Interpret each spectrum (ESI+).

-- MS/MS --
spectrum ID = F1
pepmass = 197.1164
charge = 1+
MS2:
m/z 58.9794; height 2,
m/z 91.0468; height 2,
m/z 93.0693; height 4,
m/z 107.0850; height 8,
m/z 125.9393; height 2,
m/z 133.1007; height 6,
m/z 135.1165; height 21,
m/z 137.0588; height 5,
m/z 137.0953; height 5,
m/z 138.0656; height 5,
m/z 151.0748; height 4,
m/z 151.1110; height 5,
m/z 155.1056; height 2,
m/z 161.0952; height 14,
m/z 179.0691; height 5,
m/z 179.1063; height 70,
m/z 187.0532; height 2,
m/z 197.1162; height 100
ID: Main product ions: 179.1063 C11H15O2+, 161.0952 C11H13O+, 137.0588 C8H9O2+, 135.1165 C10H15+, 133.1007 C10H13+, 107.0850 C8H11+. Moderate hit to Loliolide, CC1(C)CC(O)CC2(C)OC(=O)C=C12; C11H16O3 as [M+H]+. The formula is firmer than the structure. RT = 573 s

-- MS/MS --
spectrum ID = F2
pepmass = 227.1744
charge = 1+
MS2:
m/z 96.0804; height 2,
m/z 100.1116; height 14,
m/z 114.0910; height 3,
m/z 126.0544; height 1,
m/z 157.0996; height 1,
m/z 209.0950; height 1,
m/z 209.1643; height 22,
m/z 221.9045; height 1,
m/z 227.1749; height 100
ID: Peaks explained: 209.1643 C12H21N2O+, 114.0910 C6H12NO+, 100.1116 C6H14N+. C12H23N2O2+; most likely C12H22N2O2 as [M+H]+. No structure assigned. (p = 0.93). RT = 581 s.
Possible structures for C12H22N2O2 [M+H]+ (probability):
- 0.41 1,8-diazacyclotetradeca-7,14-diene-7,14-diol, OC1=NCCCCCC(O)=NCCCCC1
- 0.11 1,8-diazacyclotetradecane-2,7-dione, O=C1CCCCC(=O)NCCCCCCN1
- 0.06 6-(3,4,5,6-tetrahydro-2H-azepin-7-ylamino)hexanoic acid, O=C(O)CCCCCNC1=NCCCCC1
- 0.42 something else

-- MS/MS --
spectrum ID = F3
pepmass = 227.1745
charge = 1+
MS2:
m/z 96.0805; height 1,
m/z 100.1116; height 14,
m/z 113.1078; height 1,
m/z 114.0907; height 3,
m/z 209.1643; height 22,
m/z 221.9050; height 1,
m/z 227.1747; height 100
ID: Peaks explained: 209.1643 C12H21N2O+, 114.0907 C6H12NO+, 100.1116 C6H14N+, 96.0805 C6H10N+. Composition C12H23N2O2+; not identified further. (p = 0.99). RT = 582 s

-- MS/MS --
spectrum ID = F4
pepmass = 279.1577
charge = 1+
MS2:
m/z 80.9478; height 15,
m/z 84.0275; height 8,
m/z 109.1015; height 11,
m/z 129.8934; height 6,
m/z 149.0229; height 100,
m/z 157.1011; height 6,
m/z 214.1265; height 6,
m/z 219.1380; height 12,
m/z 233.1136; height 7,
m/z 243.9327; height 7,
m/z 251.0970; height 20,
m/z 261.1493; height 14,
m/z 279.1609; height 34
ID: Fragments: 219.1380 C14H19O2+, 157.1011 C12H13+, 149.0229 C8H5O3+, 109.1015 C8H13+. C16H23O4+; most likely C16H22O4 as [M+H]+. No structure assigned. Class: Benzene and substituted derivatives. (p = 0.91). RT = 586 s.
Possible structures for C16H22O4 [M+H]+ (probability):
- 0.06 Dibutyl phthalate, CCCCOC(=O)c1ccccc1C(=O)OCCCC
- 0.04 Diisobutyl phthalate, CC(C)COC(=O)c1ccccc1C(=O)OCC(C)C
- 0.90 something else

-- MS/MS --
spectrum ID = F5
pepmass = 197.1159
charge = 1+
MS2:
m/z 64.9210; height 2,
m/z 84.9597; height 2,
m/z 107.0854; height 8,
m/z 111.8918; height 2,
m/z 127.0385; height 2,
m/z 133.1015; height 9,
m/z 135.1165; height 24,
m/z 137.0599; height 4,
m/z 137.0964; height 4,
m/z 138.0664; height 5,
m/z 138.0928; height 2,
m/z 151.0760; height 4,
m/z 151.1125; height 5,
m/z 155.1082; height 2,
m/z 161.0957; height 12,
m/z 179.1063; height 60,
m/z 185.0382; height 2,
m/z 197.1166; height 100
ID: Neutral losses: H2O (water) to 179.1063, H4O2 (two waters) to 161.0957. Tentative: Loliolide (C11H16O3, [M+H]+), CC1(C)CC(O)CC2(C)OC(=O)C=C12, or a close isomer. RT = 587 s

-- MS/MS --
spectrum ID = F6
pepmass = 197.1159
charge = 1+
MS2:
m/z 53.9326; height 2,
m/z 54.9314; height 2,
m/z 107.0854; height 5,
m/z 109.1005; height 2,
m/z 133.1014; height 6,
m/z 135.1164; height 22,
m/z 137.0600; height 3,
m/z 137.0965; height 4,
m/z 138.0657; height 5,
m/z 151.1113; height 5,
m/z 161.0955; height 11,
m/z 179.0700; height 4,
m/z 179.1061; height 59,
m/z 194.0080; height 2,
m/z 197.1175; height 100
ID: Fragment formulas: 179.1061 C11H15O2+, 161.0955 C11H13O+, 135.1164 C10H15+, 133.1014 C10H13+. [M+H]+ of C11H16O3. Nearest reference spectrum Loliolide, CC1(C)CC(O)CC2(C)OC(=O)C=C12; the fit is partial, so an isomer is as likely. RT = 592 s

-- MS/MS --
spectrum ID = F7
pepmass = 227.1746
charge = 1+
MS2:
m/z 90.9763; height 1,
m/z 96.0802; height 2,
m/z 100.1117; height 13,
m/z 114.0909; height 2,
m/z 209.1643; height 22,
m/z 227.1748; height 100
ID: Peaks explained: 209.1643 C12H21N2O+, 114.0909 C6H12NO+, 100.1117 C6H14N+, 96.0802 C6H10N+. Composition C12H23N2O2+; not identified further. (p = 0.99). RT = 593 s

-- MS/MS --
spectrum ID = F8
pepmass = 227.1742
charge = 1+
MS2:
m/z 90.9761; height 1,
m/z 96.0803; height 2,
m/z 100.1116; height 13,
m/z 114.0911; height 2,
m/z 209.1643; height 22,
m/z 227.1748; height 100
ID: C12H23N2O2+; most likely C12H22N2O2 as [M+H]+. No structure assigned. (p = 0.93). RT = 594 s.
Possible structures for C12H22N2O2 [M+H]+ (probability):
- 0.41 1,8-diazacyclotetradeca-7,14-diene-7,14-diol, OC1=NCCCCCC(O)=NCCCCC1
- 0.11 1,8-diazacyclotetradecane-2,7-dione, O=C1CCCCC(=O)NCCCCCCN1
- 0.06 6-(3,4,5,6-tetrahydro-2H-azepin-7-ylamino)hexanoic acid, O=C(O)CCCCCNC1=NCCCCC1
- 0.42 something else

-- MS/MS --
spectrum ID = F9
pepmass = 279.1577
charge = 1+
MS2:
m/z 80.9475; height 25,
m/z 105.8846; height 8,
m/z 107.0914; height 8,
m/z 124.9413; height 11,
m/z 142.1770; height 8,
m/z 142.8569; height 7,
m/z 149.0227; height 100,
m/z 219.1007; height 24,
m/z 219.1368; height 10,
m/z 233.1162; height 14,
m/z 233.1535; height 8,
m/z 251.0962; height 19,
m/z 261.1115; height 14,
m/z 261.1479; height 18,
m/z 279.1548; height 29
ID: Peaks explained: 261.1479 C16H21O3+, 233.1162 C14H17O3+, 219.1007 C13H15O3+, 149.0227 C8H5O3+. Composition C16H23O4+; not identified further. (p = 0.99). RT = 597 s

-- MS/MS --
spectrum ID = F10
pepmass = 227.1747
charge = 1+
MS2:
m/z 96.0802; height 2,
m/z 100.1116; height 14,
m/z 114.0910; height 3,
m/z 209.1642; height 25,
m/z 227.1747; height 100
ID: Fragments: 209.1642 C12H21N2O+, 100.1116 C6H14N+. C12H23N2O2+; most likely C12H22N2O2 as [M+H]+. No structure assigned. (p = 0.93). RT = 604 s.
Possible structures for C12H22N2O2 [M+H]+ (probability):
- 0.41 1,8-diazacyclotetradeca-7,14-diene-7,14-diol, OC1=NCCCCCC(O)=NCCCCC1
- 0.11 1,8-diazacyclotetradecane-2,7-dione, O=C1CCCCC(=O)NCCCCCCN1
- 0.06 6-(3,4,5,6-tetrahydro-2H-azepin-7-ylamino)hexanoic acid, O=C(O)CCCCCNC1=NCCCCC1
- 0.42 something else

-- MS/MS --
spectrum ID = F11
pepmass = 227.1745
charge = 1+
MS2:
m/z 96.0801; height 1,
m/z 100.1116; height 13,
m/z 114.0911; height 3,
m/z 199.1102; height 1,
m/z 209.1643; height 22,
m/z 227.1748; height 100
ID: C12H23N2O2+; most likely C12H22N2O2 as [M+H]+. No structure assigned. (p = 0.93). RT = 604 s.
Possible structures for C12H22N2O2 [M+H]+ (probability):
- 0.41 1,8-diazacyclotetradeca-7,14-diene-7,14-diol, OC1=NCCCCCC(O)=NCCCCC1
- 0.11 1,8-diazacyclotetradecane-2,7-dione, O=C1CCCCC(=O)NCCCCCCN1
- 0.06 6-(3,4,5,6-tetrahydro-2H-azepin-7-ylamino)hexanoic acid, O=C(O)CCCCCNC1=NCCCCC1
- 0.42 something else

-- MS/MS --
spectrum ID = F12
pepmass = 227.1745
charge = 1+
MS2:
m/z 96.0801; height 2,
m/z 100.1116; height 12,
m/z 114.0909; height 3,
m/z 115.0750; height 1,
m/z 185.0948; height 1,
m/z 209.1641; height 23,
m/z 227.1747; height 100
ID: Fragments: 209.1641 C12H21N2O+, 100.1116 C6H14N+. Composition C12H23N2O2+; not identified further. (p = 0.99). RT = 615 s

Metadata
Acquired on: LTQ Orbitrap Elite
Study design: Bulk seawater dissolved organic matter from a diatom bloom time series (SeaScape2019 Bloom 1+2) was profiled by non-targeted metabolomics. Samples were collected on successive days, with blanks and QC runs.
Run type: blank
Project: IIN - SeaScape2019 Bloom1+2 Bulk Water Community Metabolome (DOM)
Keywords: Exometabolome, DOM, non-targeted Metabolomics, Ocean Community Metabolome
